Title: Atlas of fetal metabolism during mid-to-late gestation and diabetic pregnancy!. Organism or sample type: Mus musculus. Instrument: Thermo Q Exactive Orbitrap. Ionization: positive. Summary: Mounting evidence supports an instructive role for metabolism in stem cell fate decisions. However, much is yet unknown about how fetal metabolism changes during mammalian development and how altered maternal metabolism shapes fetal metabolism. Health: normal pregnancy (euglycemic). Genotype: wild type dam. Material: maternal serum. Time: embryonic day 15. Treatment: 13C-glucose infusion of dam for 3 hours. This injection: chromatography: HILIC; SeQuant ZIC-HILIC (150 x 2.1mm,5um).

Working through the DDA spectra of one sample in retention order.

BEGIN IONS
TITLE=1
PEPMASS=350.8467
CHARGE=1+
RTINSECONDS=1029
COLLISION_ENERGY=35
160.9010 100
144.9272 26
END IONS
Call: No annotation.

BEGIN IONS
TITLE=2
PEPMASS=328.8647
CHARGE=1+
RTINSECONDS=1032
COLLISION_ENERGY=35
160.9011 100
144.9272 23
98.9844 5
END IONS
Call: No annotation.

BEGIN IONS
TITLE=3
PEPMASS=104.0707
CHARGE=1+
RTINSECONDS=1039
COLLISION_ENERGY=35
104.0708 99 C4H10NO2+ (precursor)
86.0604 100 C4H8NO+ loss of H2O
74.0191 14
62.0249 12
58.8926 13
58.0658 29 C3H8N+ loss of CH2O2
END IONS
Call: The ion is C4H10NO2+. Confidence 0.90.

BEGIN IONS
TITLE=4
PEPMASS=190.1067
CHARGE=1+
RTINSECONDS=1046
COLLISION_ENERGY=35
190.1070 17 C8H16NO4+ (precursor)
116.0707 100 C5H10NO2+ loss of C3H6O2
98.0601 39 C5H8NO+ loss of C3H8O3
58.0164 6
55.9964 7
END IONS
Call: The ion is C8H16NO4+. Confidence 0.99.

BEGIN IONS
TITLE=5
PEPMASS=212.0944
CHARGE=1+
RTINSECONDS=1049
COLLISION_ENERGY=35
212.0946 100 C7H18NO4S+ (precursor)
168.0686 3 C5H14NO3S+ loss of C2H4O
141.0213 1 C3H9O4S+ loss of C4H9N
123.0109 5 C3H7O3S+ loss of C4H11NO
90.0917 8 C4H12NO+ loss of C3H6O3S
72.0813 2 C4H10N+ loss of C3H8O4S
58.0660 1 C3H8N+ loss of C4H10O4S
END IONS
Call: The ion is C7H18NO4S+. Confidence 1.00.

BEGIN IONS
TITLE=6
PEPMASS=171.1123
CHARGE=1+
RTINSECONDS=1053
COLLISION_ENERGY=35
171.1124 100 C8H15N2O2+ (precursor)
154.0857 4 C8H12NO2+ loss of NH3
126.0915 2 C7H12NO+ loss of CH3NO
125.1073 32 C7H13N2+ loss of CH2O2
114.0913 2 C6H12NO+ loss of C2H3NO
108.0808 2 C7H10N+ loss of CH5NO2
89.0712 22 C3H9N2O+ loss of C5H6O
83.0859 4 C6H11+ loss of C2H4N2O2
72.0450 12 C3H6NO+ loss of C5H9NO
END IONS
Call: The ion is C8H15N2O2+. Confidence 0.99.
Candidates for C8H14N2O2 [M+H]+, with the chance of each: 1,5-diazecane-2,6-dione, O=C1CCCCNC(=O)CCN1, p=10%; other, p=90%

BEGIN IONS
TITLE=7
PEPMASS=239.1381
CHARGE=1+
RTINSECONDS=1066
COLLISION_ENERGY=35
239.1385 33 C12H19N2O3+ (precursor)
221.1290 11 C12H17N2O2+ loss of H2O
212.9116 7
212.1277 22 C11H18NO3+ loss of HCN
193.1333 100 C11H17N2O+ loss of CH2O2
176.1070 12 C11H14NO+ loss of CH5NO2
166.1230 10 C10H16NO+ loss of C2H3NO2
165.1389 12 C10H17N2+ loss of C2H2O3
164.1077 8 C10H14NO+ loss of C2H5NO2
148.1123 8 C10H14N+ loss of C2H5NO3
56.0503 6 C3H6N+ loss of C9H13NO3
END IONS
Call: The ion is C12H19N2O3+. Confidence 0.98.
Candidates for C12H18N2O3 [M+H]+, with the chance of each: O=C(O)C1C2CNCC(C2)C2CCCC(=O)N21, p=4%; 2-amino-6-(2-formyl-5-methylpyrrol-1-yl)hexanoic acid, Cc1ccc(C=O)n1CCCCC(N)C(=O)O (in silico), p=4%; O=C(O)C1CC2(CN1)CC1(CCCC1)NC2=O, p=3%; other, p=89%

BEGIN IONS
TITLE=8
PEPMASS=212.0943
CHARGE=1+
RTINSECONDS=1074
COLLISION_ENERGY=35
212.0946 100 C7H18NO4S+ (precursor)
168.0686 3 C5H14NO3S+ loss of C2H4O
141.0212 1 C3H9O4S+ loss of C4H9N
123.0111 5 C3H7O3S+ loss of C4H11NO
90.0917 7 C4H12NO+ loss of C3H6O3S
72.0813 2 C4H10N+ loss of C3H8O4S
58.0660 1 C3H8N+ loss of C4H10O4S
END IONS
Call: The ion is C7H18NO4S+. Class: Organic sulfonic acids and derivatives. Confidence 1.00.

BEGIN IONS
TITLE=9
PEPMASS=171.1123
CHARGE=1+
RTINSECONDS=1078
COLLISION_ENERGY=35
171.1124 100 C8H15N2O2+ (precursor)
154.0860 4 C8H12NO2+ loss of NH3
153.1020 1 C8H13N2O+ loss of H2O
142.0860 3 C7H12NO2+ loss of CH3N
126.0910 3 C7H12NO+ loss of CH3NO
125.1072 35 C7H13N2+ loss of CH2O2
114.0908 2 C6H12NO+ loss of C2H3NO
89.0713 24 C3H9N2O+ loss of C5H6O
83.0859 4 C6H11+ loss of C2H4N2O2
72.0449 12 C3H6NO+ loss of C5H9NO
END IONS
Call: The ion is C8H15N2O2+. Confidence 0.99.
Candidates for C8H14N2O2 [M+H]+, with the chance of each: 1,5-diazecane-2,6-dione, O=C1CCCCNC(=O)CCN1, p=10%; other, p=90%

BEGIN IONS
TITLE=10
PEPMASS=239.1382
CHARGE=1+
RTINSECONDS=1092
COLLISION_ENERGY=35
239.1387 38 C12H19N2O3+ (precursor)
221.1284 14 C12H17N2O2+ loss of H2O
212.9118 9
212.1272 25 C11H18NO3+ loss of HCN
193.1332 100 C11H17N2O+ loss of CH2O2
176.1071 11 C11H14NO+ loss of CH5NO2
166.1221 7 C10H16NO+ loss of C2H3NO2
165.1387 10 C10H17N2+ loss of C2H2O3
164.1069 6 C10H14NO+ loss of C2H5NO2
148.1123 7 C10H14N+ loss of C2H5NO3
119.0859 5 C9H11+ loss of C3H8N2O3
56.0502 8 C3H6N+ loss of C9H13NO3
END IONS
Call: The ion is C12H19N2O3+. Confidence 0.98.
Candidates for C12H18N2O3 [M+H]+, with the chance of each: O=C(O)C1C2CNCC(C2)C2CCCC(=O)N21, p=4%; 2-amino-6-(2-formyl-5-methylpyrrol-1-yl)hexanoic acid, Cc1ccc(C=O)n1CCCCC(N)C(=O)O (in silico), p=4%; O=C(O)C1CC2(CN1)CC1(CCCC1)NC2=O, p=3%; other, p=89%

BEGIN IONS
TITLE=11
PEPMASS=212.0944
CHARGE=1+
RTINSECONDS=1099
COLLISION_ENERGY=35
212.0947 100 C7H18NO4S+ (precursor)
168.0685 4 C5H14NO3S+ loss of C2H4O
141.0213 1 C3H9O4S+ loss of C4H9N
123.0110 5 C3H7O3S+ loss of C4H11NO
90.0917 8 C4H12NO+ loss of C3H6O3S
72.0812 2 C4H10N+ loss of C3H8O4S
58.0661 1 C3H8N+ loss of C4H10O4S
END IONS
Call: The ion is C7H18NO4S+. Class: Organic sulfonic acids and derivatives. Confidence 1.00.

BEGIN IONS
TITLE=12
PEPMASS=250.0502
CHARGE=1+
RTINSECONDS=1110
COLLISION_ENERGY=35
250.0514 100 C7H17KNO4S+ (precursor)
212.2648 16
181.9205 14
160.9662 100 C3H6KO3S+ loss of C4H11NO
END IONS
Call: The ion is C7H17KNO4S+. Another ion of the same compound would help confirm this. Confidence 0.97.

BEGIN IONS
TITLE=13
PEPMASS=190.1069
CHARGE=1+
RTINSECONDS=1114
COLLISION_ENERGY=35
190.1070 23 C8H16NO4+ (precursor)
149.0237 9
124.1509 8
116.0707 100 C5H10NO2+ loss of C3H6O2
98.0602 36 C5H8NO+ loss of C3H8O3
END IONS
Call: The ion is C8H16NO4+. Class: Carboxylic acids and derivatives. Confidence 1.00.

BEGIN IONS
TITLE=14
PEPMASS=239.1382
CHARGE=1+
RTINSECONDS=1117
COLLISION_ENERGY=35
239.1389 34 C12H19N2O3+ (precursor)
221.1287 9 C12H17N2O2+ loss of H2O
212.9123 7
212.1277 21 C11H18NO3+ loss of HCN
194.1178 7 C11H16NO2+ loss of CH3NO
193.1333 100 C11H17N2O+ loss of CH2O2
176.1068 11 C11H14NO+ loss of CH5NO2
165.1386 9 C10H17N2+ loss of C2H2O3
164.1073 5 C10H14NO+ loss of C2H5NO2
148.1121 4 C10H14N+ loss of C2H5NO3
56.0503 4 C3H6N+ loss of C9H13NO3
END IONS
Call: The ion is C12H19N2O3+. Class: Carboxylic acids and derivatives. Confidence 0.98.
Candidates for C12H18N2O3 [M+H]+, with the chance of each: O=C(O)C1C2CNCC(C2)C2CCCC(=O)N21, p=4%; 2-amino-6-(2-formyl-5-methylpyrrol-1-yl)hexanoic acid, Cc1ccc(C=O)n1CCCCC(N)C(=O)O (in silico), p=4%; O=C(O)C1CC2(CN1)CC1(CCCC1)NC2=O, p=3%; other, p=89%

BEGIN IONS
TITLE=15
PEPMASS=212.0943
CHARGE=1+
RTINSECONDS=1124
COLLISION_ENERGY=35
212.0946 100 C7H18NO4S+ (precursor)
168.0686 3 C5H14NO3S+ loss of C2H4O
141.0214 1 C3H9O4S+ loss of C4H9N
123.0110 5 C3H7O3S+ loss of C4H11NO
90.0917 7 C4H12NO+ loss of C3H6O3S
72.0813 2 C4H10N+ loss of C3H8O4S
58.0659 1 C3H8N+ loss of C4H10O4S
END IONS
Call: The ion is C7H18NO4S+. Confidence 1.00.

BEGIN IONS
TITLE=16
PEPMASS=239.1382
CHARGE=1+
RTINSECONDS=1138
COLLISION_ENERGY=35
239.1388 34 C12H19N2O3+ (precursor)
221.1287 10 C12H17N2O2+ loss of H2O
212.9113 6
212.1272 20 C11H18NO3+ loss of HCN
194.1178 5 C11H16NO2+ loss of CH3NO
193.1332 100 C11H17N2O+ loss of CH2O2
176.1062 11 C11H14NO+ loss of CH5NO2
166.1232 7 C10H16NO+ loss of C2H3NO2
165.1383 12 C10H17N2+ loss of C2H2O3
56.0502 5 C3H6N+ loss of C9H13NO3
END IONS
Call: The ion is C12H19N2O3+. Confidence 0.98.
Candidates for C12H18N2O3 [M+H]+, with the chance of each: O=C(O)C1C2CNCC(C2)C2CCCC(=O)N21, p=4%; 2-amino-6-(2-formyl-5-methylpyrrol-1-yl)hexanoic acid, Cc1ccc(C=O)n1CCCCC(N)C(=O)O (in silico), p=4%; O=C(O)C1CC2(CN1)CC1(CCCC1)NC2=O, p=3%; other, p=89%

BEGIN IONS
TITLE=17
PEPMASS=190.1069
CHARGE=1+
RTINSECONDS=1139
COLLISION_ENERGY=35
190.1071 19 C8H16NO4+ (precursor)
168.1606 9
162.0555 11
149.0236 15
116.0707 100 C5H10NO2+ loss of C3H6O2
98.0607 37 C5H8NO+ loss of C3H8O3
97.0725 8
61.0820 7
END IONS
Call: The ion is C8H16NO4+. Confidence 1.00.

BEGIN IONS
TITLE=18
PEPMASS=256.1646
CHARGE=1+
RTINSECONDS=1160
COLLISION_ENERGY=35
252.3000 5
246.8514 5
239.1387 69 C12H19N2O3+ loss of NH3
221.1287 9 C12H17N2O2+ loss of H2O + NH3
212.1291 7 C11H18NO3+ loss of CH4N2
212.0335 13
194.9724 4
193.1332 100 C11H17N2O+ loss of CH5NO2
169.8131 5
165.1386 6 C10H17N2+ loss of C2H5NO3
END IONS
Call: C12H22N3O3+; most likely C12H18N2O3 as [M+NH4]+. No structure assigned. Confidence 0.94.

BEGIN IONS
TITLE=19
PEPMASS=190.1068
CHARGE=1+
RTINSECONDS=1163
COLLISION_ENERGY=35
190.1077 27 C8H16NO4+ (precursor)
149.0233 15
116.0707 100 C5H10NO2+ loss of C3H6O2
98.0606 22 C5H8NO+ loss of C3H8O3
80.0763 6
END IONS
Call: The ion is C8H16NO4+. Confidence 1.00.

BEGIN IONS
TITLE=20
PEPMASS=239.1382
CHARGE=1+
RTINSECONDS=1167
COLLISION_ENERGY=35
239.1386 34 C12H19N2O3+ (precursor)
221.1281 11 C12H17N2O2+ loss of H2O
212.9126 4
212.1277 22 C11H18NO3+ loss of HCN
193.1334 100 C11H17N2O+ loss of CH2O2
176.1070 15 C11H14NO+ loss of CH5NO2
166.1232 7 C10H16NO+ loss of C2H3NO2
165.1386 15 C10H17N2+ loss of C2H2O3
164.1069 6 C10H14NO+ loss of C2H5NO2
148.1123 8 C10H14N+ loss of C2H5NO3
56.0502 5 C3H6N+ loss of C9H13NO3
END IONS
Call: The ion is C12H19N2O3+. Confidence 0.98.
Candidates for C12H18N2O3 [M+H]+, with the chance of each: O=C(O)C1C2CNCC(C2)C2CCCC(=O)N21, p=4%; 2-amino-6-(2-formyl-5-methylpyrrol-1-yl)hexanoic acid, Cc1ccc(C=O)n1CCCCC(N)C(=O)O (in silico), p=4%; O=C(O)C1CC2(CN1)CC1(CCCC1)NC2=O, p=3%; other, p=89%

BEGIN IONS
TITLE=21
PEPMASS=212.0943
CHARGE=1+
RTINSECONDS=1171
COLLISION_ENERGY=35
212.0947 100 C7H18NO4S+ (precursor)
168.0686 3 C5H14NO3S+ loss of C2H4O
141.0212 1 C3H9O4S+ loss of C4H9N
123.0110 5 C3H7O3S+ loss of C4H11NO
90.0917 7 C4H12NO+ loss of C3H6O3S
72.0813 2 C4H10N+ loss of C3H8O4S
58.0660 1 C3H8N+ loss of C4H10O4S
END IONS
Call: The ion is C7H18NO4S+. Confidence 1.00.

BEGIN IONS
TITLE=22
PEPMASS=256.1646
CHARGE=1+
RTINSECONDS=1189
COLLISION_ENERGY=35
239.1387 78 C12H19N2O3+ loss of NH3
221.1292 8 C12H17N2O2+ loss of H2O + NH3
212.1286 8 C11H18NO3+ loss of CH4N2
212.0331 21
193.1333 100 C11H17N2O+ loss of CH5NO2
176.8651 5
166.9744 7
89.0604 8
53.0504 5
END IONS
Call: C12H22N3O3+; most likely C12H18N2O3 as [M+NH4]+. No structure assigned. Confidence 0.94.

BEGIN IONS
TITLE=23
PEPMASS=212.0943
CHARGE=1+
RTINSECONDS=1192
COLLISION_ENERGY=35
212.0946 100 C7H18NO4S+ (precursor)
168.0686 3 C5H14NO3S+ loss of C2H4O
141.0216 1 C3H9O4S+ loss of C4H9N
123.0110 5 C3H7O3S+ loss of C4H11NO
90.0917 7 C4H12NO+ loss of C3H6O3S
72.0814 2 C4H10N+ loss of C3H8O4S
58.0661 1 C3H8N+ loss of C4H10O4S
END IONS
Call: The ion is C7H18NO4S+. Confidence 1.00.

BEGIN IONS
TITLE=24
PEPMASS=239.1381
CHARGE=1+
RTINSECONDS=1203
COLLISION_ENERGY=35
239.1386 36 C12H19N2O3+ (precursor)
221.1280 13 C12H17N2O2+ loss of H2O
212.1278 24 C11H18NO3+ loss of HCN
194.1176 5 C11H16NO2+ loss of CH3NO
193.1332 100 C11H17N2O+ loss of CH2O2
176.1070 13 C11H14NO+ loss of CH5NO2
166.1229 6 C10H16NO+ loss of C2H3NO2
165.1382 13 C10H17N2+ loss of C2H2O3
164.1073 7 C10H14NO+ loss of C2H5NO2
148.1120 9 C10H14N+ loss of C2H5NO3
56.0501 5 C3H6N+ loss of C9H13NO3
END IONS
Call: The ion is C12H19N2O3+. Confidence 0.98.
Candidates for C12H18N2O3 [M+H]+, with the chance of each: O=C(O)C1C2CNCC(C2)C2CCCC(=O)N21, p=4%; 2-amino-6-(2-formyl-5-methylpyrrol-1-yl)hexanoic acid, Cc1ccc(C=O)n1CCCCC(N)C(=O)O (in silico), p=4%; O=C(O)C1CC2(CN1)CC1(CCCC1)NC2=O, p=3%; other, p=89%

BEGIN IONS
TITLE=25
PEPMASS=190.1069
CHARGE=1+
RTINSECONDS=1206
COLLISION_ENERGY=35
190.1063 14 C8H16NO4+ (precursor)
149.0239 13
116.0706 100 C5H10NO2+ loss of C3H6O2
98.0605 23 C5H8NO+ loss of C3H8O3
END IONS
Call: The ion is C8H16NO4+. Confidence 1.00.
